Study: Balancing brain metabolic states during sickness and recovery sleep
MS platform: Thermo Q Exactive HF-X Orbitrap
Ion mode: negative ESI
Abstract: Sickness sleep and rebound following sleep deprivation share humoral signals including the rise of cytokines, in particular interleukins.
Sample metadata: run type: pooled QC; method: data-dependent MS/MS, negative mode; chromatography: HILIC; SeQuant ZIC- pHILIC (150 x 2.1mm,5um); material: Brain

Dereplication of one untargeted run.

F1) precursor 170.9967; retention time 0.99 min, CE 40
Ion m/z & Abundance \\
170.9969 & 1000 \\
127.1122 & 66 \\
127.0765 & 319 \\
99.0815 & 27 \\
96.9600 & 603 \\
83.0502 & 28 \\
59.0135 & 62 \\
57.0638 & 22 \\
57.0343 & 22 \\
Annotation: The ion is C3H7O6S-. Estimated probability 0.91.
Assigned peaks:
- 170.9969 C3H7O6S- (precursor)
- 96.9600 HO4S- (loss of C3H6O2)
- 59.0135 C2H3O2-

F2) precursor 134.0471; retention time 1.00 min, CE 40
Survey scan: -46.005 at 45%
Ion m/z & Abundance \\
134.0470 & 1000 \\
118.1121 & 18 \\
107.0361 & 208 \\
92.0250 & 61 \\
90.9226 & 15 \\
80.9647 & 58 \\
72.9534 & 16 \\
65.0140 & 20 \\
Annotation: The ion is C5H4N5-. Estimated probability 1.00.
Assigned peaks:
- 134.0470 C5H4N5- (precursor)
- 107.0361 C4H3N4- (loss of HCN)
- 92.0250 C4H2N3- (loss of CH2N2)
- 65.0140 C3HN2- (loss of C2H3N3)

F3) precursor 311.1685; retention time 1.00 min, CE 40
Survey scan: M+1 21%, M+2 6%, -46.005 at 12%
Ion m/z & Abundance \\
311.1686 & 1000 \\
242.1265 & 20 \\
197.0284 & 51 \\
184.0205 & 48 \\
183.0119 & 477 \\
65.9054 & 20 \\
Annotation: The ion is C17H27O3S-. Estimated probability 1.00.
Assigned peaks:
- 311.1686 C17H27O3S- (precursor)
- 197.0284 C9H9O3S-
- 184.0205 C8H8O3S-•
- 183.0119 C8H7O3S-

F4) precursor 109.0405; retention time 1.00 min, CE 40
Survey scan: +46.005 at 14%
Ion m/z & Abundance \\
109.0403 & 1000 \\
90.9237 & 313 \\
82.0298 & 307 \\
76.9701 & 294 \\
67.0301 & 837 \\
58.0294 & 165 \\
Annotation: Ion C5H5N2O-, likely [M-H]- of C5H6N2O; structure open. Estimated probability 0.97.
Candidates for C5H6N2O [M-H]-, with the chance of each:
- 1-Acetylimidazole, CC(=O)n1ccnc1 0.30
- 1-acetylaziridine-2-carbonitrile, CC(=O)N1CC1C#N 0.10
- N-[(Z)-2-cyanoethenyl]acetamide, CC(=O)NC=CC#N 0.07
- N-(1-cyanoethenyl)acetamide, C=C(C#N)NC(C)=O 0.04
- none of these 0.49
Assigned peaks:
- 109.0403 C5H5N2O- (precursor)
- 82.0298 C4H4NO- (loss of HCN)
- 67.0301 C3H3N2- (loss of C2H2O)

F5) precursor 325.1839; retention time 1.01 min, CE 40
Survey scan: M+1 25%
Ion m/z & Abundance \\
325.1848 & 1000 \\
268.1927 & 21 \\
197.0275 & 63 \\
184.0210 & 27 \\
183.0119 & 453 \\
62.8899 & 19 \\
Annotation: Ion C18H29O3S-, likely [M-H]- of C18H30O3S; structure open. Estimated probability 0.98.
Candidates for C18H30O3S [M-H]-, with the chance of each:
- Dodecylbenzenesulfonic acid, CCCCCCCCCCCCc1ccc(S(=O)(=O)O)cc1 0.30
- 4-dodecan-3-ylbenzenesulfonic acid, CCCCCCCCCC(CC)c1ccc(S(=O)(=O)O)cc1 0.11
- 2-dodecylbenzenesulfonic acid, CCCCCCCCCCCCc1ccccc1S(=O)(=O)O 0.04
- none of these 0.55
Assigned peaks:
- 325.1848 C18H29O3S- (precursor)
- 197.0275 C9H9O3S-
- 183.0119 C8H7O3S-

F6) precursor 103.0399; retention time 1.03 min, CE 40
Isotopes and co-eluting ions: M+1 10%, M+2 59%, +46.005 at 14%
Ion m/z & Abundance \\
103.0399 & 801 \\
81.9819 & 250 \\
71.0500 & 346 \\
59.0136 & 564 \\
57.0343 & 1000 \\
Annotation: The ion is C4H7O3-. Estimated probability 1.00.
Assigned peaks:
- 103.0399 C4H7O3- (precursor)
- 59.0136 C2H3O2- (loss of C2H4O)
- 57.0343 C3H5O- (loss of CH2O2)

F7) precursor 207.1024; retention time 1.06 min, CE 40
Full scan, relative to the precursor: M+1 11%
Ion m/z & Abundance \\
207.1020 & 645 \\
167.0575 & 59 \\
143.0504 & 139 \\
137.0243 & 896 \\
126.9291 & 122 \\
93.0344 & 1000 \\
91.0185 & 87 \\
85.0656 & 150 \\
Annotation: Ion C12H15O3-, likely [M-H]- of C12H16O3; structure open. Class: Benzene and substituted derivatives. Estimated probability 1.00.
Candidates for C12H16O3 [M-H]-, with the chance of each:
- Isoamyl salicylate, CC(C)CCOC(=O)c1ccccc1O 0.32
- Amyl salicylate, CCCCCOC(=O)c1ccccc1O 0.21
- 2-methylbutyl 2-hydroxybenzoate, CCC(C)COC(=O)c1ccccc1O 0.04
- none of these 0.43
Assigned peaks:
- 207.1020 C12H15O3- (precursor)
- 143.0504 C10H7O- (loss of C2H8O2)
- 137.0243 C7H5O3- (loss of C5H10)
- 93.0344 C6H5O-
- 85.0656 C5H9O-

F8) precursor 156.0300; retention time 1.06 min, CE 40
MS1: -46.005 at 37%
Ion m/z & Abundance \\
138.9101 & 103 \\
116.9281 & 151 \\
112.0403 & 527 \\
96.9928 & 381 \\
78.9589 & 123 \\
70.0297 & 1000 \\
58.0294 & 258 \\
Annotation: The ion is C6H6NO4-. Estimated probability 1.00.
Assigned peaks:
- 112.0403 C5H6NO2- (loss of CO2)
- 96.9928 C4HO3- (loss of C2H5NO)
- 70.0297 C3H4NO- (loss of C3H2O3)
- 58.0294 C2H4NO- (loss of C4H2O3)

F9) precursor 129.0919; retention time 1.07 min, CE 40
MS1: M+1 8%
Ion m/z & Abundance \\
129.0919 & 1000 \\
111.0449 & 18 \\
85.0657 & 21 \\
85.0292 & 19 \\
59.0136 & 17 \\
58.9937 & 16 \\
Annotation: Ion C7H13O2-, likely [M-H]- of C7H14O2; structure open. Class: Fatty Acyls. Estimated probability 0.96.
Candidates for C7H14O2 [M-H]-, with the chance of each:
- 5-methylhexanoic acid, CC(C)CCCC(=O)O 0.19
- CCC(C)CCC(=O)O 0.13
- Heptanoate, CCCCCCC(=O)O 0.07
- CCCC(C)CC(=O)O 0.03
- 3,4-dimethyl valeric acid, CC(C)C(C)CC(=O)O 0.03
- none of these 0.55
Assigned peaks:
- 129.0919 C7H13O2- (precursor)
- 85.0657 C5H9O- (loss of C2H4O)
- 85.0292 C4H5O2- (loss of C3H8)
- 59.0136 C2H3O2- (loss of C5H10)

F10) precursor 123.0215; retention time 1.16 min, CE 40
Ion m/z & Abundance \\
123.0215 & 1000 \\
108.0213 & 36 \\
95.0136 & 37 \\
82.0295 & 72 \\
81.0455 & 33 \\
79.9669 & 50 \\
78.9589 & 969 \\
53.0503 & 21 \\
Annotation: Ion C3H8O3P-, likely [M-H]- of C3H9O3P; structure open. Class: Organic phosphonic acids and derivatives. Estimated probability 0.97.
Candidates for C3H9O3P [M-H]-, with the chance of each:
- propylphosphonic acid, CCCP(=O)(O)O 0.28
- propan-2-ylphosphonic acid, CC(C)P(=O)(O)O 0.09
- none of these 0.63
Assigned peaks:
- 123.0215 C3H8O3P- (precursor)
- 78.9589 O3P- (loss of C3H8)

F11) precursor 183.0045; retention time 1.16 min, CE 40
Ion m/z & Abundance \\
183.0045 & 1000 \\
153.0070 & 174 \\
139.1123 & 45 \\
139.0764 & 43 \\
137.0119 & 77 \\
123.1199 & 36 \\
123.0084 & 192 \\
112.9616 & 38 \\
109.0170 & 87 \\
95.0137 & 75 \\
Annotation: [M-H]-, C6H4N2O5, O=[N+]([O-])c1ccc(O)c([N+](=O)[O-])c1, 2,4-Dinitrophenol [level 2].
Assigned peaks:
- 183.0045 C6H3N2O5- (precursor)
- 109.0170 C5H3NO2-•
- 95.0137 C5H3O2- (loss of CN2O3)

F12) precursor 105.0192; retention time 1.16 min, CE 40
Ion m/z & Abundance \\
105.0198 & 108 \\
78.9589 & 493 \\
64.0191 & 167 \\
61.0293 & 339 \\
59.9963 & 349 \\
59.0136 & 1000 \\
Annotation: The ion is C3H5O4-. Estimated probability 1.00.
Assigned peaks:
- 105.0198 C3H5O4- (precursor)
- 61.0293 C2H5O2- (loss of CO2)
- 59.0136 C2H3O2- (loss of CH2O2)

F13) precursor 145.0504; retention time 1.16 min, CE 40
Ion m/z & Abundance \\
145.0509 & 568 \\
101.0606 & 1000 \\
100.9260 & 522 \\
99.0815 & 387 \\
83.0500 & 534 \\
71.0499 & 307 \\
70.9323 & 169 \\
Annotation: The ion is C6H9O4-. Class: Fatty Acyls. Estimated probability 1.00.
Assigned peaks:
- 145.0509 C6H9O4- (precursor)
- 101.0606 C5H9O2- (loss of CO2)
- 83.0500 C5H7O- (loss of CH2O3)
- 71.0499 C4H7O- (loss of C2H2O3)

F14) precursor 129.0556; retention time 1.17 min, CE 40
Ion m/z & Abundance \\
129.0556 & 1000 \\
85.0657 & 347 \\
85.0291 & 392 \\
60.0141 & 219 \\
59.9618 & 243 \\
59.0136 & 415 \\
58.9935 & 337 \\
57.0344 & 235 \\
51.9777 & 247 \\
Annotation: The ion is C6H9O3-. Estimated probability 1.00.
Assigned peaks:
- 129.0556 C6H9O3- (precursor)
- 85.0657 C5H9O- (loss of CO2)
- 85.0291 C4H5O2- (loss of C2H4O)
- 59.0136 C2H3O2- (loss of C4H6O)
- 57.0344 C3H5O- (loss of C3H4O2)

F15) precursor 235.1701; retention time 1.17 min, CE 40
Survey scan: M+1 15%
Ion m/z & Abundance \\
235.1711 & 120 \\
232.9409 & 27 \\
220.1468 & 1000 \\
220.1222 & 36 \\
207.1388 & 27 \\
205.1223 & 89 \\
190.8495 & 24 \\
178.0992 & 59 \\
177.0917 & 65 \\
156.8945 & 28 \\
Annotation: Ion C15H23O2-, likely [M-H]- of C15H24O2; structure open. Class: Phenols. Estimated probability 0.99.
Candidates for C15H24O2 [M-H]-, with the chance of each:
- 2,6-di-tert-butyl-4-methoxyphenol, COc1cc(C(C)(C)C)c(O)c(C(C)(C)C)c1 0.31
- 2,5-Di-tert-butyl-4-methoxyphenol, COc1cc(C(C)(C)C)c(O)cc1C(C)(C)C 0.16
- none of these 0.53
Assigned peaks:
- 235.1711 C15H23O2- (precursor)
- 220.1468 C14H20O2-•
- 205.1223 C13H17O2- (loss of C2H6)
- 177.0917 C11H13O2- (loss of C4H10)

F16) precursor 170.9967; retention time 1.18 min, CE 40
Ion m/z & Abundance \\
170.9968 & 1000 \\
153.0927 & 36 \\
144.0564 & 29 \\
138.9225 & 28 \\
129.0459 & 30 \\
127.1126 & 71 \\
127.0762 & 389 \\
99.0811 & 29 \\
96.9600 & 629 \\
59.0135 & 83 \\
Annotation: The ion is C3H7O6S-. Class: Organic sulfuric acids and derivatives. Estimated probability 0.91.
Assigned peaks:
- 170.9968 C3H7O6S- (precursor)
- 96.9600 HO4S- (loss of C3H6O2)
- 59.0135 C2H3O2-

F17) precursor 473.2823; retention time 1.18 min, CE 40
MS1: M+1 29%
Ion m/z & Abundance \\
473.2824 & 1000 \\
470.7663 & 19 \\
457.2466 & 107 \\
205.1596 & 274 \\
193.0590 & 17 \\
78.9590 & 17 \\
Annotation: Ion C28H42O4P-, likely [M-H]- of C28H43O4P; structure open. Estimated probability 0.98.
Candidates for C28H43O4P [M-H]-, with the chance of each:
- bis(2,4-ditert-butylphenyl) hydrogen phosphate, CC(C)(C)c1ccc(OP(=O)(O)Oc2ccc(C(C)(C)C)cc2C(C)(C)C)c(C(C)(C)C)c1 0.44
- bis(3,5-ditert-butyl-4-hydroxyphenyl)phosphinic acid, CC(C)(C)c1cc(P(=O)(O)c2cc(C(C)(C)C)c(O)c(C(C)(C)C)c2)cc(C(C)(C)C)c1O 0.11
- bis(3,5-ditert-butylphenyl) hydrogen phosphate, CC(C)(C)c1cc(OP(=O)(O)Oc2cc(C(C)(C)C)cc(C(C)(C)C)c2)cc(C(C)(C)C)c1 0.04
- none of these 0.41
Assigned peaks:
- 473.2824 C28H42O4P- (precursor)
- 205.1596 C14H21O-
- 78.9590 O3P-

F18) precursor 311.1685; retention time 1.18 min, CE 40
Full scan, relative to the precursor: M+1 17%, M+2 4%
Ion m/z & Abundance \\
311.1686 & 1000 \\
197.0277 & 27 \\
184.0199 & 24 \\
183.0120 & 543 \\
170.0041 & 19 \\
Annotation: Ion C17H27O3S-, likely [M-H]- of C17H28O3S; structure open. Class: Benzene and substituted derivatives. Estimated probability 0.99.
Candidates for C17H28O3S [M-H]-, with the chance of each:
- 4-undecan-3-ylbenzenesulfonic acid, CCCCCCCCC(CC)c1ccc(S(=O)(=O)O)cc1 0.13
- 4-undecan-6-ylbenzenesulfonic acid, CCCCCC(CCCCC)c1ccc(S(=O)(=O)O)cc1 0.11
- C11-LAS, CCCCCCC(CCCC)c1ccc(S(=O)(=O)O)cc1 0.07
- 4-undecan-2-ylbenzenesulfonic acid, CCCCCCCCCC(C)c1ccc(S(=O)(=O)O)cc1 0.07
- none of these 0.62
Assigned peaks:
- 311.1686 C17H27O3S- (precursor)
- 197.0277 C9H9O3S-
- 183.0120 C8H7O3S-

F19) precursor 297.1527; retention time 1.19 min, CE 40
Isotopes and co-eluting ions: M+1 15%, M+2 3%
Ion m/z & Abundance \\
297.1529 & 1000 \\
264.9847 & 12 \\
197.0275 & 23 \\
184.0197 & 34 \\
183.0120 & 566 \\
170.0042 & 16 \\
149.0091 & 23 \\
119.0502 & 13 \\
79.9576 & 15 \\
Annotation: Ion C16H25O3S-, likely [M-H]- of C16H26O3S; structure open. Class: Benzene and substituted derivatives. Estimated probability 0.99.
Candidates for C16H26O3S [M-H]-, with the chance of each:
- 4-decan-3-ylbenzenesulfonic acid, CCCCCCCC(CC)c1ccc(S(=O)(=O)O)cc1 0.19
- 4-decan-2-ylbenzenesulfonic acid, CCCCCCCCC(C)c1ccc(S(=O)(=O)O)cc1 0.07
- 4-decylbenzenesulfonic acid, CCCCCCCCCCc1ccc(S(=O)(=O)O)cc1 0.05
- 4-decan-5-ylbenzenesulfonic acid, CCCCCC(CCCC)c1ccc(S(=O)(=O)O)cc1 0.04
- C10-LAS, CCCCCCC(CCC)c1ccc(S(=O)(=O)O)cc1 0.04
- none of these 0.61
Assigned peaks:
- 297.1529 C16H25O3S- (precursor)
- 197.0275 C9H9O3S-
- 183.0120 C8H7O3S-

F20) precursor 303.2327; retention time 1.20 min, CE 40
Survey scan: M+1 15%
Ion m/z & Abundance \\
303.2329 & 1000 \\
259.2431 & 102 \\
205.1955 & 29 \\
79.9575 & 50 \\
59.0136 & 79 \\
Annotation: The ion is C20H31O2-. May be an in-source fragment. Estimated probability 1.00.
Assigned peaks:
- 303.2329 C20H31O2- (precursor)
- 259.2431 C19H31- (loss of CO2)
- 205.1955 C15H25- (loss of C5H6O2)
- 59.0136 C2H3O2-

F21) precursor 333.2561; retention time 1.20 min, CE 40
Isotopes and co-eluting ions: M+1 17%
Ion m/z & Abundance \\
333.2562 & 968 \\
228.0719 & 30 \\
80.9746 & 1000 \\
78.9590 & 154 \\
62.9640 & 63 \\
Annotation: Ion C18H38O3P-, likely [M-H]- of C18H39O3P; structure open. Estimated probability 0.95.
Candidates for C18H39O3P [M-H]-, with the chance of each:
- CCCCCCCCCCCCCCCCCCO[PH](=O)O 0.29
- octadecan-3-yl dihydrogen phosphite, CCCCCCCCCCCCCCCC(CC)OP(O)O 0.03
- CC(C)CCCCCCCCCCCCCCCOP(O)O (in silico) 0.03
- none of these 0.65
Assigned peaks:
- 333.2562 C18H38O3P- (precursor)
- 80.9746 H2O3P-
- 78.9590 O3P-

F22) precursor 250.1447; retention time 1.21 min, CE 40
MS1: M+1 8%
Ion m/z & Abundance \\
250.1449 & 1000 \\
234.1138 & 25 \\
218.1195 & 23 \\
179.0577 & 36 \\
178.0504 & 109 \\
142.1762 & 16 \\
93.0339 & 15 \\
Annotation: Ion C14H20NO3-, likely [M-H]- of C14H21NO3; structure open. Estimated probability 0.94.
Assigned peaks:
- 250.1449 C14H20NO3- (precursor)
- 234.1138 C13H16NO3- (loss of CH4)
- 179.0577 C9H9NO3-•
- 178.0504 C9H8NO3- (loss of C5H12)
- 93.0339 C6H5O-

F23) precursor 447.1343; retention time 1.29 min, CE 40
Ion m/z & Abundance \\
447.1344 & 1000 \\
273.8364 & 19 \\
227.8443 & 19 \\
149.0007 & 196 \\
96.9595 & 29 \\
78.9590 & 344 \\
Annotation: Unknown.

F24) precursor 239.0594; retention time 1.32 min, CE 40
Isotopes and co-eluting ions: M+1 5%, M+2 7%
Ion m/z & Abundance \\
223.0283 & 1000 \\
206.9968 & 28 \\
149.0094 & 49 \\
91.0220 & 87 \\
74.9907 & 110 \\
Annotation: Formula only (level 4): C8H16O6S, [M-H]-.
Assigned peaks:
- 223.0283 C7H11O6S- (loss of CH4)
- 149.0094 C4H5O6- (loss of C4H10S)
- 91.0220 C3H7OS-
- 74.9907 C2H3OS-

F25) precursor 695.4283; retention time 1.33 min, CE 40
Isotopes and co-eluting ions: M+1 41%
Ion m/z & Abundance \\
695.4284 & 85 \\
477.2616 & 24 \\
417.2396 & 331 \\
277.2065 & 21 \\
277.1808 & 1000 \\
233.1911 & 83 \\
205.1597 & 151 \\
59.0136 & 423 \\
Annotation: Antioxidant 697, C40H60N2O8, [M-H]-, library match (level 2). SMILES CC(C)(C)c1cc(CCC(=O)OCCNC(=O)C(=O)NCCOC(=O)CCc2cc(C(C)(C)C)c(O)c(C(C)(C)C)c2)cc(C(C)(C)C)c1O.
Assigned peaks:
- 695.4284 C40H59N2O8- (precursor)
- 477.2616 C25H37N2O7-
- 417.2396 C23H33N2O5-
- 277.1808 C17H25O3- (piece *OC(=O)CCc1cc(C(C)(C)C)c(O)c(C(C)(C)C)c1)
- 233.1911 C16H25O- (piece *CCc1cc(C(C)(C)C)c(O)c(C(C)(C)C)c1)
- 205.1597 C14H21O- (piece *c1cc(C(C)(C)C)c(O)c(C(C)(C)C)c1)
- 59.0136 C2H3O2- acetate or sugar cross-ring ion

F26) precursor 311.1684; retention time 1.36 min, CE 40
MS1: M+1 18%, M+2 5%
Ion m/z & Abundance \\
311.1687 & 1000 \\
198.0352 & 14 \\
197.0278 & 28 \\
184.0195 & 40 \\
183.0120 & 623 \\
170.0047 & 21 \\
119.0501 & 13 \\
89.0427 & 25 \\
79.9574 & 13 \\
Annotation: Ion C17H27O3S-, likely [M-H]- of C17H28O3S; structure open. Class: Benzene and substituted derivatives. Estimated probability 0.99.
Candidates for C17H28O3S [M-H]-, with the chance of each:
- 4-undecan-3-ylbenzenesulfonic acid, CCCCCCCCC(CC)c1ccc(S(=O)(=O)O)cc1 0.13
- 4-undecan-6-ylbenzenesulfonic acid, CCCCCC(CCCCC)c1ccc(S(=O)(=O)O)cc1 0.11
- C11-LAS, CCCCCCC(CCCC)c1ccc(S(=O)(=O)O)cc1 0.07
- 4-undecan-2-ylbenzenesulfonic acid, CCCCCCCCCC(C)c1ccc(S(=O)(=O)O)cc1 0.07
- none of these 0.62
Assigned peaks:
- 311.1687 C17H27O3S- (precursor)
- 197.0278 C9H9O3S-
- 183.0120 C8H7O3S-
- 89.0427 C4H9S-

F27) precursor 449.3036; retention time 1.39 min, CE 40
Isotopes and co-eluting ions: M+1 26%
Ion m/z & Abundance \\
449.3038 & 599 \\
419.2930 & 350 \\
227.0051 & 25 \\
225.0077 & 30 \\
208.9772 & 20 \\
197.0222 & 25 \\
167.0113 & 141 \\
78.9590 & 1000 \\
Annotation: Ion C23H46O6P-, likely [M-H]- of C23H47O6P; structure open. Estimated probability 0.74.
Candidates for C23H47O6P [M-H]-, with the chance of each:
- CCCCCCCCCCCCCCCCCCOP1(=O)OCC(CO)(CO)CO1 (in silico) 0.10
- none of these 0.90
Assigned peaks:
- 449.3038 C23H46O6P- (precursor)
- 419.2930 C22H44O5P- (loss of CH2O)
- 167.0113 C4H8O5P-
- 78.9590 O3P-

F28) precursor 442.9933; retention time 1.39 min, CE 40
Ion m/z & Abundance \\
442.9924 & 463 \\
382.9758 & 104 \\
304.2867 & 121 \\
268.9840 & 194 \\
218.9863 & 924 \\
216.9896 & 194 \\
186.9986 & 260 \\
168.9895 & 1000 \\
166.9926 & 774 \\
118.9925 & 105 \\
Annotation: Unassigned.

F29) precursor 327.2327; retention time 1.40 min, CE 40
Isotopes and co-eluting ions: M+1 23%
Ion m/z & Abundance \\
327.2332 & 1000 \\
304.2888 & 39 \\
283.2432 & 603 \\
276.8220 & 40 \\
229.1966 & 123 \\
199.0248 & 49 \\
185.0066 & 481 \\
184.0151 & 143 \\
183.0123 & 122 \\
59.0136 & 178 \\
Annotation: The ion is C22H31O2-. May be an in-source fragment. Estimated probability 1.00.
Assigned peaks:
- 327.2332 C22H31O2- (precursor)
- 283.2432 C21H31- (loss of CO2)
- 229.1966 C17H25- (loss of C5H6O2)
- 59.0136 C2H3O2-

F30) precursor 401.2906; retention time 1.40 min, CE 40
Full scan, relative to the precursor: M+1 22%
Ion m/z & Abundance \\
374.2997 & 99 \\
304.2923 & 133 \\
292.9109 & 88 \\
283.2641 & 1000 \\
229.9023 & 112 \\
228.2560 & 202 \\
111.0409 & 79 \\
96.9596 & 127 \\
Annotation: The ion is C22H41O6-. Estimated probability 0.93.
Assigned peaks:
- 283.2641 C18H35O2-

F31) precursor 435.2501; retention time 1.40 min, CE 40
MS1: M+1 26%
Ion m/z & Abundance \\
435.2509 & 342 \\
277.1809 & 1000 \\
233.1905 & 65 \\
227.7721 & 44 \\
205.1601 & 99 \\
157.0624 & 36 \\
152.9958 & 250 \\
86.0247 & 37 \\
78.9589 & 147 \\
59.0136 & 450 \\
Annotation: Ion C23H35N2O6-, likely [M-H]- of C23H36N2O6; structure open. Class: Carboxylic acids and derivatives. Estimated probability 0.93.
Candidates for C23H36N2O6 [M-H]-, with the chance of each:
- CC(C)(C)c1cc(CCC(=O)OCCNC(=O)C(=O)NCCO)cc(C(C)(C)C)c1O (in silico) 0.22
- none of these 0.78
Assigned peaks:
- 435.2509 C23H35N2O6- (precursor)
- 277.1809 C17H25O3-
- 233.1905 C16H25O-
- 205.1601 C14H21O-
- 59.0136 C2H3O2-

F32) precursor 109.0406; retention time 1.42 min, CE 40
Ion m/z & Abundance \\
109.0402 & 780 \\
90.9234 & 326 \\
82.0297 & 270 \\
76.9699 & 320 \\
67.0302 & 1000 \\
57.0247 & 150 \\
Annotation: Ion C5H5N2O-, likely [M-H]- of C5H6N2O; structure open. Estimated probability 0.99.
Candidates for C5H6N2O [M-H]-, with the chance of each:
- 1-Acetylimidazole, CC(=O)n1ccnc1 0.37
- none of these 0.63
Assigned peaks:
- 109.0402 C5H5N2O- (precursor)
- 82.0297 C4H4NO- (loss of HCN)
- 67.0302 C3H3N2- (loss of C2H2O)

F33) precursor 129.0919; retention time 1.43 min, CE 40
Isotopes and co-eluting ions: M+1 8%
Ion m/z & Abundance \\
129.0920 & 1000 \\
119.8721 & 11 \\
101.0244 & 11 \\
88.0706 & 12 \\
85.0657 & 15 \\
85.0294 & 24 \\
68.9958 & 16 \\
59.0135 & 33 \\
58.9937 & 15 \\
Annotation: Ion C7H13O2-, likely [M-H]- of C7H14O2; structure open. Class: Fatty Acyls. Estimated probability 0.94.
Candidates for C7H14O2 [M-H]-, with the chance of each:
- 3,4-dimethyl valeric acid, CC(C)C(C)CC(=O)O 0.04
- 2-Ethyl-2-methylbutanoic acid, CCC(C)(CC)C(=O)O 0.04
- 2,2-Dimethylpentanoic acid, CCCC(C)(C)C(=O)O 0.04
- none of these 0.88
Assigned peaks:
- 129.0920 C7H13O2- (precursor)
- 85.0657 C5H9O- (loss of C2H4O)
- 85.0294 C4H5O2- (loss of C3H8)
- 59.0135 C2H3O2- (loss of C5H10)

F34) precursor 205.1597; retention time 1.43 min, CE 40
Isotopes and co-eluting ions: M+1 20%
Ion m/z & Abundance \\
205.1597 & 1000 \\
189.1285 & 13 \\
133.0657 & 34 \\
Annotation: Ion C14H21O-, likely [M-H]- of C14H22O; structure open. Estimated probability 0.97.
Candidates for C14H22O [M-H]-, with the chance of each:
- 2,6-Di-tert-butylphenol, CC(C)(C)c1cccc(C(C)(C)C)c1O 0.15
- 4-(1,1,3,3-Tetramethylbutyl)phenol, CC(C)(C)CC(C)(C)c1ccc(O)cc1 0.09
- 2,5-Di-tert-butylphenol, CC(C)(C)c1ccc(C(C)(C)C)c(O)c1 0.07
- 3,5-Di-tert-butylphenol, CC(C)(C)c1cc(O)cc(C(C)(C)C)c1 0.05
- none of these 0.64
Assigned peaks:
- 205.1597 C14H21O- (precursor)
- 189.1285 C13H17O- (loss of CH4)
- 133.0657 C9H9O- (loss of C5H12)

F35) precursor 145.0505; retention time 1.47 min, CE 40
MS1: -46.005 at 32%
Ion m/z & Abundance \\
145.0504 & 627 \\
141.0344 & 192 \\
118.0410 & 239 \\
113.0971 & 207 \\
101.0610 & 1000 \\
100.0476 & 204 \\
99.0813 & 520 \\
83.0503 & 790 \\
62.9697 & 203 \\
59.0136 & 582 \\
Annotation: The ion is C6H9O4-. Class: Fatty Acyls. Estimated probability 1.00.
Assigned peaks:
- 145.0504 C6H9O4- (precursor)
- 101.0610 C5H9O2- (loss of CO2)
- 83.0503 C5H7O- (loss of CH2O3)
- 59.0136 C2H3O2- (loss of C4H6O2)

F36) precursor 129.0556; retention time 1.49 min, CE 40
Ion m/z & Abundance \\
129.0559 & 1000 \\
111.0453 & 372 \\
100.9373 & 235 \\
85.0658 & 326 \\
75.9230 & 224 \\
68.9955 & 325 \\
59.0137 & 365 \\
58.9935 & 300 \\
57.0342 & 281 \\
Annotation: The ion is C6H9O3-. Estimated probability 0.98.
Assigned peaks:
- 129.0559 C6H9O3- (precursor)
- 111.0453 C6H7O2- (loss of H2O)
- 85.0658 C5H9O- (loss of CO2)
- 59.0137 C2H3O2- (loss of C4H6O)
- 57.0342 C3H5O- (loss of C3H4O2)

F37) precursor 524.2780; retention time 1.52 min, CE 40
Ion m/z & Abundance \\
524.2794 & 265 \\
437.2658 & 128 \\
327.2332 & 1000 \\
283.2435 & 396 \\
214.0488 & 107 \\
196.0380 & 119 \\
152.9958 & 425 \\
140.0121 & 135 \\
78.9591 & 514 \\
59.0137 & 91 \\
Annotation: [M-H]- of LPE 22:6, C27H44NO7P (rule-based lipid annotation).
Assigned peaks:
- 524.2794 C27H43NO7P- (precursor)
- 327.2332 C22H31O2-
- 283.2435 C21H31-
- 214.0488 C5H13NO6P-
- 196.0380 C5H11NO5P-
- 152.9958 C3H6O5P-
- 140.0121 C2H7NO4P-
- 78.9591 O3P-
- 59.0137 C2H3O2-

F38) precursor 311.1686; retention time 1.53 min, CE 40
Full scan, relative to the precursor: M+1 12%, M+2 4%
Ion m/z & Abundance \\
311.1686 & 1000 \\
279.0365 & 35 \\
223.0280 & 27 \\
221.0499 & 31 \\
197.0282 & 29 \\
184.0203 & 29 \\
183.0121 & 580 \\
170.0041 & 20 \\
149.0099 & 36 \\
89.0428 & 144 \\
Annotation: Ion C17H27O3S-, likely [M-H]- of C17H28O3S; structure open. Class: Benzene and substituted derivatives. Estimated probability 0.96.
Candidates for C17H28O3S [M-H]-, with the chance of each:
- 4-undecan-3-ylbenzenesulfonic acid, CCCCCCCCC(CC)c1ccc(S(=O)(=O)O)cc1 0.13
- 4-undecan-6-ylbenzenesulfonic acid, CCCCCC(CCCCC)c1ccc(S(=O)(=O)O)cc1 0.11
- C11-LAS, CCCCCCC(CCCC)c1ccc(S(=O)(=O)O)cc1 0.07
- 4-undecan-2-ylbenzenesulfonic acid, CCCCCCCCCC(C)c1ccc(S(=O)(=O)O)cc1 0.07
- none of these 0.62
Assigned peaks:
- 311.1686 C17H27O3S- (precursor)
- 197.0282 C9H9O3S-
- 183.0121 C8H7O3S-
- 89.0428 C4H9S-
